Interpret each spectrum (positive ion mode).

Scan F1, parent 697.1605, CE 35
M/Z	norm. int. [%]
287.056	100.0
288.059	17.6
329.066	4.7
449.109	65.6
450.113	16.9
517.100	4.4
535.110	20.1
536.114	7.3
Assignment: Ion C30H33O19+, likely [M+H]+ of C30H32O19; structure open. Class: Flavonoids. tR 38.5 min.
Assigned peaks: 287.056 = C15H11O6+ | 329.066 = C17H13O7+ | 449.109 = C21H21O11+ | 517.100 = C24H21O13+ | 535.110 = C24H23O14+

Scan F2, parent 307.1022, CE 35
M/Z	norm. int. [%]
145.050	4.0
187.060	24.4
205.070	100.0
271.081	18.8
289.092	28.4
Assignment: Composition C12H19O9+; not identified further. tR 45.9 min.
Assigned peaks: 145.050 = C6H9O4+ | 187.060 = C8H11O5+ | 205.070 = C8H13O6+ | 271.081 = C12H15O7+ (loss of 2 H2O) | 289.092 = C12H17O8+ (loss of H2O)

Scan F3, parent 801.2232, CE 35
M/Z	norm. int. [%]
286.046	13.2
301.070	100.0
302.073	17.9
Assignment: Ion C38H41O19+, likely [M]+ of C38H41O19; structure open. tR 39.2 min.
Assigned peaks: 286.046 = C15H10O6+• | 301.070 = C16H13O6+
Structure candidates for C38H41O19 [M]+, most likely first: COc1cc(C=CC(=O)OCC2OC(Oc3cc4c(OC5OC(CO)C(O)C(O)C5O)cc(O)cc4[o+]c3-c3ccc(O)c(OC)c3)C(O)C(O)C2O)ccc1O (in silico), p=0.08 | COc1cc(C=CC(=O)OCC2OC(OCC3OC(Oc4cc5c(O)cc(O)cc5[o+]c4-c4ccc(O)c(OC)c4)C(O)C(O)C3O)C(O)C(O)C2O)ccc1O (in silico), p=0.03 | not listed, p=0.89

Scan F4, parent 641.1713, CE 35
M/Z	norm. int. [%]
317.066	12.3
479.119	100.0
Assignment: Isorhamnetin-3,7-di-O-glucoside, COc1cc(-c2oc3cc(OC4OC(CO)C(O)C(O)C4O)cc(O)c3c(=O)c2OC2OC(CO)C(O)C(O)C2O)ccc1O or a close isomer (C28H32O17, [M+H]+). tR 36.9 min.
Assigned peaks: 317.066 = C16H13O7+ | 479.119 = C22H23O12+
Structure candidates, most likely first: Isorhamnetin-3,7-di-O-glucoside, COc1cc(-c2oc3cc(OC4OC(CO)C(O)C(O)C4O)cc(O)c3c(=O)c2OC2OC(CO)C(O)C(O)C2O)ccc1O as [M+H]+, p=0.10 | Pedunculosumoside F, O=c1c(CO)c(-c2ccc(OC3OC(CO)C(O)C(O)C3O)c(O)c2)oc2cc(OC3OC(CO)C(O)C(O)C3O)cc(O)c12 as [M+H]+, p=0.04 | COc1cc(-c2oc3cc(O)cc(O)c3c(=O)c2OC2OC(CO)C(O)C(O)C2O)ccc1OC1OC(CO)C(O)C(O)C1O as [M+H]+, p=0.04 | Petunidin 3,5-O-diglucoside, COc1cc(-c2[o+]c3cc(O)cc(OC4OC(CO)C(O)C(O)C4O)c3cc2OC2OC(CO)C(O)C(O)C2O)cc(O)c1O as [M]+, p=0.03 | not listed, p=0.79

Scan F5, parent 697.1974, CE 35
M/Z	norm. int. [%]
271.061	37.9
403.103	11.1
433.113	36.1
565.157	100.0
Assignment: Ion C31H37O18+, likely [M+H]+ of C31H36O18; structure open. tR 44.2 min.
Assigned peaks: 271.061 = C15H11O5+ | 403.103 = C20H19O9+ | 433.113 = C21H21O10+ | 565.157 = C26H29O14+

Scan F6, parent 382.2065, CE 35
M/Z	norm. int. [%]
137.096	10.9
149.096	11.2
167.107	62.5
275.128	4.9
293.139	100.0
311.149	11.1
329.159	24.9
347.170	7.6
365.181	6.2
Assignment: Ion C16H32NO9+, likely [M+NH4]+ of C16H28O9; structure open. tR 31.1 min.
Assigned peaks: 137.096 = C9H13O+ | 149.096 = C10H13O+ | 167.107 = C10H15O2+ | 293.139 = C16H21O5+ (loss of H11NO4) | 311.149 = C16H23O6+ (loss of H9NO3) | 329.159 = C16H25O7+ (loss of 2 H2O + NH3) | 347.170 = C16H27O8+ (loss of H2O + NH3) | 365.181 = C16H29O9+ (loss of NH3)

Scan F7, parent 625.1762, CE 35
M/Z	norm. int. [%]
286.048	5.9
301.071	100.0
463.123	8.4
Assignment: Composition C28H33O16+; not identified further. tR 35.4 min.
Assigned peaks: 301.071 = C16H13O6+ | 463.123 = C22H23O11+

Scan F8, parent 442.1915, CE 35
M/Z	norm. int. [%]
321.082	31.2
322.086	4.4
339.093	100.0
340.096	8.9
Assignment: Ion C17H32NO12+, likely [M+NH4]+ of C17H28O12; structure open. tR 33.7 min.
Assigned peaks: 339.093 = C12H19O11+

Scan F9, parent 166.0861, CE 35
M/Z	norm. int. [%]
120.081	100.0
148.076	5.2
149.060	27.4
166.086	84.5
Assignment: Composition C9H12NO2+; not identified further. tR 29.4 min.
Assigned peaks: 120.081 = C8H10N+ (loss of CH2O2) | 148.076 = C9H10NO+ (loss of H2O) | 149.060 = C9H9O2+ (loss of NH3) | 166.086 = C9H12NO2+ (precursor)

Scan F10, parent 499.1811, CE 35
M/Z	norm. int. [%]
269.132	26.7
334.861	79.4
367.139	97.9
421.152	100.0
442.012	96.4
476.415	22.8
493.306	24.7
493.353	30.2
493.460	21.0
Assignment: Not annotated. tR 44.3 min.

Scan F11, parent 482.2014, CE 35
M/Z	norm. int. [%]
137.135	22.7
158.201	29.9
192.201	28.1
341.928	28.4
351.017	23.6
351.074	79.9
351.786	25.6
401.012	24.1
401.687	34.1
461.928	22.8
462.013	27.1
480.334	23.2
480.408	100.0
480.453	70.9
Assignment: Unknown. tR 30.1 min.

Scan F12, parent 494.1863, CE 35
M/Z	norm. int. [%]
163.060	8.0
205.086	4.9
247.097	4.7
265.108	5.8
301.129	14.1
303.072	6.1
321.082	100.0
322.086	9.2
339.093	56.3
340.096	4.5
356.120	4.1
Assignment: Ion C20H32NO13+, likely [M+NH4]+ of C20H28O13; structure open. tR 31.6 min.
Assigned peaks: 163.060 = C6H11O5+ | 205.086 = C12H13O3+ | 247.097 = C14H15O4+ | 265.108 = C14H17O5+ | 301.129 = C14H21O7+ | 303.072 = C12H15O9+ | 321.082 = C12H17O10+ | 339.093 = C12H19O11+ | 356.120 = C12H22NO11+

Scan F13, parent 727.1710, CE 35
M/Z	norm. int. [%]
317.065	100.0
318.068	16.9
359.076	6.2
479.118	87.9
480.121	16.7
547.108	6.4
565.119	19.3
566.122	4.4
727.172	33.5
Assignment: Ion C31H35O20+, likely [M+H]+ of C31H34O20; structure open. Class: Flavonoids. tR 38.9 min.
Assigned peaks: 317.065 = C16H13O7+ | 359.076 = C18H15O8+ | 479.118 = C22H23O12+ | 547.108 = C25H23O14+ | 565.119 = C25H25O15+ | 727.172 = C31H35O20+ (precursor)
Structure candidates, most likely first: COc1cc(-c2oc3cc(OC4OC(CO)C(O)C(O)C4O)cc(O)c3c(=O)c2OC2OC(COC(=O)CC(=O)O)C(O)C(O)C2O)ccc1O as [M+H]+ (in silico), p=0.09 | COc1cc(-c2[o+]c3cc(O)cc(OC4OC(COC(=O)CC(=O)O)C(O)C(O)C4O)c3cc2OC2OC(CO)C(O)C(O)C2O)cc(O)c1O as [M]+, p=0.04 | not listed, p=0.87

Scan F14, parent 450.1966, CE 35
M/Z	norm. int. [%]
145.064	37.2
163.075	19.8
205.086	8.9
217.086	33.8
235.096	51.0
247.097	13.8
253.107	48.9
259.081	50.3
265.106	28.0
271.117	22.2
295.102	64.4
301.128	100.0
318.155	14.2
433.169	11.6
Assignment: Ion C19H32NO11+, likely [M+NH4]+ of C19H28O11; structure open. tR 34.1 min.
Assigned peaks: 145.064 = C10H9O+ | 163.075 = C10H11O2+ | 205.086 = C12H13O3+ | 217.086 = C13H13O3+ | 235.096 = C13H15O4+ | 247.097 = C14H15O4+ | 253.107 = C13H17O5+ | 259.081 = C11H15O7+ | 271.117 = C13H19O6+ | 295.102 = C11H19O9+ | 301.128 = C14H21O7+ | 318.155 = C14H24NO7+ | 433.169 = C19H29O11+ (loss of NH3)

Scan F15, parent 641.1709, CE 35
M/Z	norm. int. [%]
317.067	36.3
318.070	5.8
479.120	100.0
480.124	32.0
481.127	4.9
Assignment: Putatively Isorhamnetin-3,7-di-O-glucoside (C28H32O17, [M+H]+): c1(OC2OC(CO)C(O)C(O)C2O)c(-c2ccc(O)c(OC)c2)oc2cc(OC3OC(CO)C(O)C(O)C3O)cc(O)c2c1=O No standard was run, so an isomer is possible. tR 37.3 min.
Assigned peaks: 317.067 = C16H13O7+ | 479.120 = C22H23O12+

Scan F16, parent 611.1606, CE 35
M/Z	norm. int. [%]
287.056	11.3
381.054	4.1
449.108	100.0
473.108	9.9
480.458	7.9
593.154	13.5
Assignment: Composition C27H31O16+; not identified further. tR 36.0 min.
Assigned peaks: 287.056 = C15H11O6+ | 449.108 = C21H21O11+ | 473.108 = C23H21O11+

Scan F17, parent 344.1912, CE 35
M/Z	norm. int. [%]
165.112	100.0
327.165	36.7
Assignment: Formula only (level 4): C13H26O9, [M+NH4]+. tR 30.6 min.
Assigned peaks: 165.112 = C7H17O4+ | 327.165 = C13H27O9+ (loss of NH3)

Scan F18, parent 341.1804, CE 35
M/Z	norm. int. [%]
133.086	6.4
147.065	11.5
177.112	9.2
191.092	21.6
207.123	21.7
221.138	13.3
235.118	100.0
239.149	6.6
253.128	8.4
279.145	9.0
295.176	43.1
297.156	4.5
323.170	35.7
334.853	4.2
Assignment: Ion formula probably C14H29O9+. tR 37.6 min.
Assigned peaks: 133.086 = C6H13O3+ | 147.065 = C6H11O4+ | 177.112 = C8H17O4+ | 191.092 = C8H15O5+ | 207.123 = C9H19O5+ | 221.138 = C10H21O5+ | 235.118 = C10H19O6+ | 239.149 = C10H23O6+ | 253.128 = C10H21O7+ (loss of C4H8O2) | 279.145 = C12H23O7+ (loss of C2H6O2) | 295.176 = C13H27O7+ (loss of CH2O2) | 297.156 = C12H25O8+ (loss of C2H4O) | 323.170 = C14H27O8+ (loss of H2O)

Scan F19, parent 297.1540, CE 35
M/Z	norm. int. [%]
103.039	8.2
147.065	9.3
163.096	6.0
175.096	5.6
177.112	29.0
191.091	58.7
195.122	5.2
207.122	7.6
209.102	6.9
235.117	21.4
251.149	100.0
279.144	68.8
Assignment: Ion formula probably C12H25O8+. tR 35.6 min.
Assigned peaks: 103.039 = C4H7O3+ | 147.065 = C6H11O4+ | 163.096 = C7H15O4+ | 175.096 = C8H15O4+ | 177.112 = C8H17O4+ | 191.091 = C8H15O5+ | 195.122 = C8H19O5+ | 207.122 = C9H19O5+ (loss of C3H6O3) | 209.102 = C8H17O6+ (loss of C4H8O2) | 235.117 = C10H19O6+ (loss of C2H6O2) | 251.149 = C11H23O6+ (loss of CH2O2) | 279.144 = C12H23O7+ (loss of H2O)

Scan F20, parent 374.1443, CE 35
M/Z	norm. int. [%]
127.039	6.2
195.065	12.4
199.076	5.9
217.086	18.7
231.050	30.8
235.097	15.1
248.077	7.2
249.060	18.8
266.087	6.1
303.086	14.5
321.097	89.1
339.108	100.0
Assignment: Ion C16H24NO9+, likely [M+NH4]+ of C16H20O9; structure open. tR 44.4 min.
Assigned peaks: 127.039 = C6H7O3+ | 195.065 = C10H11O4+ | 199.076 = C13H11O2+ | 217.086 = C13H13O3+ | 231.050 = C9H11O7+ | 235.097 = C13H15O4+ | 248.077 = C9H14NO7+ | 249.060 = C9H13O8+ | 266.087 = C9H16NO8+ | 303.086 = C16H15O6+ (loss of H9NO3) | 321.097 = C16H17O7+ (loss of 2 H2O + NH3) | 339.108 = C16H19O8+ (loss of H2O + NH3)

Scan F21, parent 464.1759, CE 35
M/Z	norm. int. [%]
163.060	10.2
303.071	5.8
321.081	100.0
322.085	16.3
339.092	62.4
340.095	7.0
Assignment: Ion C19H30NO12+, likely [M+NH4]+ of C19H26O12; structure open. tR 34.9 min.
Assigned peaks: 163.060 = C6H11O5+ | 303.071 = C12H15O9+ | 321.081 = C12H17O10+ | 339.092 = C12H19O11+

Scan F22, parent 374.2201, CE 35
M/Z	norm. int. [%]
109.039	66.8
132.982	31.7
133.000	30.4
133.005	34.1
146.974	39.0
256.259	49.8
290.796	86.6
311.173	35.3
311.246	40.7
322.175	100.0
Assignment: Unknown. tR 40.1 min.

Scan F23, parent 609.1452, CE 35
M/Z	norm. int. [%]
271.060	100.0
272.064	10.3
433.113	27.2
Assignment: Ion C27H29O16+, likely [M+H]+ of C27H28O16; structure open. tR 42.9 min.
Assigned peaks: 271.060 = C15H11O5+ | 433.113 = C21H21O10+
Structure candidates for C27H28O16 [M+H]+, most likely first: O=C(O)C1OC(Oc2cc(O)c3c(=O)cc(-c4ccc(OC5OC(CO)C(O)C(O)C5O)cc4)oc3c2)C(O)C(O)C1O (in silico), p=0.10 | O=C(O)C1OC(Oc2ccc(-c3cc(=O)c4c(O)cc(OC5OC(CO)C(O)C(O)C5O)cc4o3)cc2)C(O)C(O)C1O (in silico), p=0.06 | not listed, p=0.84

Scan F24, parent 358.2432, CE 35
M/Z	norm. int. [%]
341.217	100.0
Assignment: Composition C15H36NO8+; not identified further. Another ion of the same compound would help confirm this. tR 41.6 min.
Assigned peaks: 341.217 = C15H33O8+ (loss of NH3)

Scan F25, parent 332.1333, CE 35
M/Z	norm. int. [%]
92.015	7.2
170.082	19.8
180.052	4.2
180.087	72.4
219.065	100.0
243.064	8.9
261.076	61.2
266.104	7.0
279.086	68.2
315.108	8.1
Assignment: Composition C14H22NO8+; not identified further. tR 32.2 min.
Assigned peaks: 170.082 = C8H12NO3+ | 180.087 = C6H14NO5+ | 219.065 = C12H11O4+ | 243.064 = C14H11O4+ (loss of H11NO4) | 261.076 = C14H13O5+ (loss of H9NO3) | 279.086 = C14H15O6+ (loss of 2 H2O + NH3) | 315.108 = C14H19O8+ (loss of NH3)

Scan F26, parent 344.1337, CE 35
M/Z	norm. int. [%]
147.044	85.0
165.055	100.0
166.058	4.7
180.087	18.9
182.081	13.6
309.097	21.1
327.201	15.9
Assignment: Ion C15H22NO8+, likely [M+NH4]+ of C15H18O8; structure open. Class: Organooxygen compounds. tR 36.8 min.
Assigned peaks: 147.044 = C9H7O2+ | 165.055 = C9H9O3+ | 180.087 = C6H14NO5+ | 182.081 = C9H12NO3+ | 309.097 = C15H17O7+ (loss of H2O + NH3)
Structure candidates for C15H18O8 [M+NH4]+, most likely first: O=C(O)C=Cc1ccc(OC2OC(CO)C(O)C(O)C2O)cc1, p=0.30 | Coumaroyl Hexoside, O=C(C=Cc1ccc(O)cc1)OC1OC(CO)C(O)C(O)C1O, p=0.08 | O=C(O)C=Cc1ccccc1OC1OC(CO)C(O)C(O)C1O, p=0.05 | not listed, p=0.57

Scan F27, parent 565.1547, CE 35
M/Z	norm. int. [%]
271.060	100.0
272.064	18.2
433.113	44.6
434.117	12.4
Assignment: Composition C26H29O14+; not identified further. tR 45.9 min.
Assigned peaks: 271.060 = C15H11O5+ | 433.113 = C21H21O10+

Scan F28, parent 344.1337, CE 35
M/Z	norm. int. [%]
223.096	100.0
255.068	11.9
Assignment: Composition C15H22NO8+; not identified further. tR 42.6 min.
Assigned peaks: 223.096 = C12H15O4+

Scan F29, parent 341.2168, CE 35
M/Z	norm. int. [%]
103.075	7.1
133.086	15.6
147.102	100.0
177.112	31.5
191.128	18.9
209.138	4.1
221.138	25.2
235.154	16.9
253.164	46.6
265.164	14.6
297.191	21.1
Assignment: Ion C15H33O8+, likely [M+H]+ of C15H32O8; structure open. tR 41.7 min.
Assigned peaks: 103.075 = C5H11O2+ | 133.086 = C6H13O3+ | 147.102 = C7H15O3+ | 177.112 = C8H17O4+ | 191.128 = C9H19O4+ | 209.138 = C9H21O5+ | 221.138 = C10H21O5+ | 235.154 = C11H23O5+ | 253.164 = C11H25O6+ (loss of C4H8O2) | 265.164 = C12H25O6+ (loss of C3H8O2) | 297.191 = C13H29O7+ (loss of C2H4O)
Structure candidates for C15H32O8 [M+H]+, most likely first: COCCOCCOCCOCCOCCOCCOCCO, p=0.49 | not listed, p=0.51

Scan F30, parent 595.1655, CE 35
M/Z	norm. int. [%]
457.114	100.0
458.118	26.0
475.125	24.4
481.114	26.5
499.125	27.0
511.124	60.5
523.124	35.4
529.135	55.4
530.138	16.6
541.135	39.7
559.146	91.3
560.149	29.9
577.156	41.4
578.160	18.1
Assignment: Composition C27H31O15+; not identified further. tR 37.6 min.
Assigned peaks: 457.114 = C23H21O10+ | 475.125 = C23H23O11+ | 481.114 = C25H21O10+ | 499.125 = C25H23O11+ (loss of C2H8O4) | 511.124 = C26H23O11+ (loss of CH8O4) | 523.124 = C27H23O11+ (loss of H8O4) | 529.135 = C26H25O12+ (loss of CH6O3) | 541.135 = C27H25O12+ (loss of 3 H2O) | 559.146 = C27H27O13+ (loss of 2 H2O) | 577.156 = C27H29O14+ (loss of H2O)

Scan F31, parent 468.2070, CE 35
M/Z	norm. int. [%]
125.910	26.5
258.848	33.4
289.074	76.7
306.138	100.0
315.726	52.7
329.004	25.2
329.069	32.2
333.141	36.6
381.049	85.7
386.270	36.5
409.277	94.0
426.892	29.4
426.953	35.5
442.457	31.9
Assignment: No confident match or formula. tR 33.4 min.

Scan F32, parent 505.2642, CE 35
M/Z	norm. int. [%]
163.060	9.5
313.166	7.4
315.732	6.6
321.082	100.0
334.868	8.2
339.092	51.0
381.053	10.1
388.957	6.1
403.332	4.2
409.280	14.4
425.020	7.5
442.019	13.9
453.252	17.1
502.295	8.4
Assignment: No confident match or formula. tR 45.2 min.

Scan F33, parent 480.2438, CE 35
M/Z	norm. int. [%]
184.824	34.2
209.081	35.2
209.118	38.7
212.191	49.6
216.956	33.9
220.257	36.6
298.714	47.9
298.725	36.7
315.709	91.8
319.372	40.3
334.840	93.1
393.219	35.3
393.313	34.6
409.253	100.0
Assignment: Unassigned. tR 37.9 min.

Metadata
Listed for the study as a whole: Petroselinum crispum, blank sample
MS platform: LTQ-FT (Thermo Fisher Scientific)
This injection: treatment: greenhouse grown; tissue: shoot; organism: Petroselinum crispum; cultivar: Paramount
Data set: LC-MS analysis of parsley
Accession: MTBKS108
